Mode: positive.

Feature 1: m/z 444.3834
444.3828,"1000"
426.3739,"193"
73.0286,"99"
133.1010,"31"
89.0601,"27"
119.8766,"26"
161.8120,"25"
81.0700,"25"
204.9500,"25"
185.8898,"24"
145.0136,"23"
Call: Main product ions: 426.3739 C29H48NO+, 133.1010 C10H13+, 81.0700 C6H9+, 73.0286 C3H5O2+. Best ion formula, uncertain: C29H50NO2+. Estimated probability 0.84. tR 10.1 min.
Ranked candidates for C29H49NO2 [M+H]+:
  COC1CCC2(C)C3CCC4(C)C(C(C)CCCC(C)C)CCC4C3CC(C#N)C2(O)C1 0.16
  CC(CCC1(O)CCNCC1)C1CCC2C3CC=C4CC(C)(O)CCC4(C)C3CCC12C 0.08
  CC1CCC2(C)C(C1)CC(O)C1C2CCC2(C)C(C(C)CCC(=O)N3CCCC3)CCC12 0.05
  something else 0.71

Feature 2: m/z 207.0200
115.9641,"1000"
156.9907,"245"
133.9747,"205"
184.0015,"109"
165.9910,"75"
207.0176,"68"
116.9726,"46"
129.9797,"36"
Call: No annotation. tR 11.2 min.

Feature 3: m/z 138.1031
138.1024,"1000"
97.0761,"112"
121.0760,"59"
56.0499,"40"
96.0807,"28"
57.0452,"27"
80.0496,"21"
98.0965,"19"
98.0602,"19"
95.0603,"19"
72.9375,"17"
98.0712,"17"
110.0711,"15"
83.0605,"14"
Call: Main product ions: 121.0760 C7H9N2+, 97.0761 C5H9N2+, 96.0807 C6H10N+, 80.0496 C5H6N+, 57.0452 C2H5N2+, 56.0499 C3H6N+. Composition C7H12N3+; not identified further. Estimated probability 1.00. tR 11.8 min.

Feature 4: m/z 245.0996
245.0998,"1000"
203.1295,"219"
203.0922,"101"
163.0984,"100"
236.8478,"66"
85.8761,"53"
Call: No confident match or formula. tR 9.4 min.

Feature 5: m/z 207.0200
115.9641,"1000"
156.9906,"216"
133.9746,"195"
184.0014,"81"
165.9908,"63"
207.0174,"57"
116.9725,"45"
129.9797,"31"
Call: No confident match or formula. tR 10.7 min.

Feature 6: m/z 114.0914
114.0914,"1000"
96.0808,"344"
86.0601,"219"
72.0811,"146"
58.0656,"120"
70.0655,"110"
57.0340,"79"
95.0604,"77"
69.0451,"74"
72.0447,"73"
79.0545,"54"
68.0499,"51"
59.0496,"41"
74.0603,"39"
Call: Fragments: 96.0808 C6H10N+, 86.0601 C4H8NO+, 72.0811 C4H10N+, 58.0656 C3H8N+. Composition C6H12NO+; not identified further. Estimated probability 1.00. tR 11.7 min.

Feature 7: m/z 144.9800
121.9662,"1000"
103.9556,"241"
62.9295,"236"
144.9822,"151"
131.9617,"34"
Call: Unknown. tR 9.9 min.

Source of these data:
Species: Mus musculus
Acquired on: Q Exactive
Sample metadata: treatment: sleep deprivation; material: serum; extract: methanol-water (4:1); strain: C57BL/6N; method: C18 reverse phase, positive mode, Q Exactive
Project: ONR Primary - plasma
Keywords: sleep, GNPS, plasma, metabolomics
Accession: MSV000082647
